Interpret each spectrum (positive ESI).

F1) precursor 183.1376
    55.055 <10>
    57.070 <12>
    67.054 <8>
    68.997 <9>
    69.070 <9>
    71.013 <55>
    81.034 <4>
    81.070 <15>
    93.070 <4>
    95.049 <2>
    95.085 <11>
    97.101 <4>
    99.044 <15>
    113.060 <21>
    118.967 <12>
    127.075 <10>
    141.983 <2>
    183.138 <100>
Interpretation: C11H19O2+; most likely C11H18O2 as [M+H]+. No structure assigned. Eluted at 412 s.
Assigned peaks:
183.138 = C11H19O2+ (precursor)
127.075 = C7H11O2+ (loss of C4H8)
113.060 = C6H9O2+ (loss of C5H10)
99.044 = C5H7O2+ (loss of C6H12)
97.101 = C7H13+ (loss of C4H6O2)
95.085 = C7H11+ (loss of C4H8O2)
93.070 = C7H9+ (loss of C4H10O2)
81.070 = C6H9+
81.034 = C5H5O+
71.013 = C3H3O2+
69.070 = C5H9+
68.997 = C3HO2+
67.054 = C5H7+
57.070 = C4H9+
55.055 = C4H7+
Possible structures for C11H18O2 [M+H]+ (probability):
18% 2-hexyl-2,3-dihydropyran-4-one, CCCCCCC1CC(=O)C=CO1
4% 4-hexyl-3-hydroxycyclopent-2-en-1-one, CCCCCCC1CC(=O)C=C1O
4% 3-methyl-2-pentyl-2,3-dihydropyran-4-one, CCCCCC1OC=CC(=O)C1C
4% 2-methyl-2-pentyl-3H-pyran-4-one, CCCCCC1(C)CC(=O)C=CO1
70% other

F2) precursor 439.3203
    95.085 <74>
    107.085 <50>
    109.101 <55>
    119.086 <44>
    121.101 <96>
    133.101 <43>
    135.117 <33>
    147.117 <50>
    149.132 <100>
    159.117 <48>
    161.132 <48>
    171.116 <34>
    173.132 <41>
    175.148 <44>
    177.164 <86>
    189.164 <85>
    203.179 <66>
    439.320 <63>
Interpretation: Level 3: related to the [M+H]+ ion of 3-Hydroxy-11-ursen-28,13-olide, CC1CCC23CCC4(C)C5(C)CCC6C(C)(C)C(O)CCC6(C)C5C=CC4(OC2=O)C3C1C, with -CH4 (-16.0313 Da). So [M+H]+ of C29H42O3. The formula is firmer than the structure. Eluted at 421 s.
Assigned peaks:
439.320 = C29H43O3+ (precursor)
203.179 = C15H23+
189.164 = C14H21+
177.164 = C13H21+
175.148 = C13H19+
173.132 = C13H17+
171.116 = C13H15+
161.132 = C12H17+
159.117 = C12H15+
149.132 = C11H17+
147.117 = C11H15+
135.117 = C10H15+
133.101 = C10H13+
121.101 = C9H13+
119.086 = C9H11+
109.101 = C8H13+
107.085 = C8H11+
95.085 = C7H11+

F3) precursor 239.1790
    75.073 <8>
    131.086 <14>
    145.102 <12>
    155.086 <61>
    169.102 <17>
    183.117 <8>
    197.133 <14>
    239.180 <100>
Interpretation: Ion formula C18H23+; adduct and structure open. Eluted at 435 s.
Assigned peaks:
239.180 = C18H23+ (precursor)
197.133 = C15H17+ (loss of C3H6)
183.117 = C14H15+ (loss of C4H8)
169.102 = C13H13+ (loss of C5H10)
155.086 = C12H11+ (loss of C6H12)
145.102 = C11H13+ (loss of C7H10)
131.086 = C10H11+

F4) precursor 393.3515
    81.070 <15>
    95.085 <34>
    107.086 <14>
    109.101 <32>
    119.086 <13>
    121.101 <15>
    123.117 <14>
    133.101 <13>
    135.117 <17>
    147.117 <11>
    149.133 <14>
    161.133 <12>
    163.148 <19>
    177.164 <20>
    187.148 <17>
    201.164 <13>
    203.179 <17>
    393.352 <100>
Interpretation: Ion formula C29H45+; adduct and structure open. Eluted at 475 s.
Assigned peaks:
393.352 = C29H45+ (precursor)
203.179 = C15H23+
201.164 = C15H21+
187.148 = C14H19+
177.164 = C13H21+
163.148 = C12H19+
161.133 = C12H17+
149.133 = C11H17+
147.117 = C11H15+
135.117 = C10H15+
133.101 = C10H13+
123.117 = C9H15+
121.101 = C9H13+
119.086 = C9H11+
109.101 = C8H13+
107.086 = C8H11+
95.085 = C7H11+
81.070 = C6H9+

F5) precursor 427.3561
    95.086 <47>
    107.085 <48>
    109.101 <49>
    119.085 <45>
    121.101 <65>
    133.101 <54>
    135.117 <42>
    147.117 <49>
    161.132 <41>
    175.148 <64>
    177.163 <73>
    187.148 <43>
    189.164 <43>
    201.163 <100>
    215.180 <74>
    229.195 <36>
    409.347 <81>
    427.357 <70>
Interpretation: Level 3: related to the [M+H-H2O]+ ion of Maslinic acid, CC1(C)CCC2(C(=O)O)CCC3(C)C(=CCC4C5(C)CC(O)C(O)C(C)(C)C5CCC43C)C2C1, with -CO (-27.9949 Da). Ion formula C29H47O2+. The formula is firmer than the structure. Eluted at 482 s.
Assigned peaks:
427.357 = C29H47O2+ (precursor)
409.347 = C29H45O+ (loss of H2O)
229.195 = C17H25+
215.180 = C16H23+
201.163 = C15H21+
189.164 = C14H21+
187.148 = C14H19+
175.148 = C13H19+
161.132 = C12H17+
147.117 = C11H15+
135.117 = C10H15+
133.101 = C10H13+
121.101 = C9H13+
119.085 = C9H11+
109.101 = C8H13+
107.085 = C8H11+
95.086 = C7H11+

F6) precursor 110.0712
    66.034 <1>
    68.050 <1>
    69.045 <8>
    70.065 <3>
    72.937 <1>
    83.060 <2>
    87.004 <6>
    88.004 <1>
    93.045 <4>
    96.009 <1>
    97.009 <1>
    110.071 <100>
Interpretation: Ion formula C5H8N3+; adduct and structure open. Eluted at 709 s.
Assigned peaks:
110.071 = C5H8N3+ (precursor)
93.045 = C5H5N2+ (loss of NH3)
83.060 = C4H7N2+ (loss of HCN)
70.065 = C4H8N+ (loss of CN2)
69.045 = C3H5N2+ (loss of C2H3N)
68.050 = C4H6N+ (loss of CH2N2)
66.034 = C4H4N+ (loss of CH4N2)

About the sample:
Organism: Mus musculus
MS platform: Q Exactive
This injection: treatment: heat-killed Mycobacterium vaccae immunization (vs vehicle); setting: chronic disruption of rhythms; strain: C57BL/6N; material: feces; method: C18 reverse phase, positive mode, Q Exactive; time: day 48; latitude and longitude as deposited: 40.10 N, 107.25 W; social defeat: SHC
Data set: ONR Primary - Stool
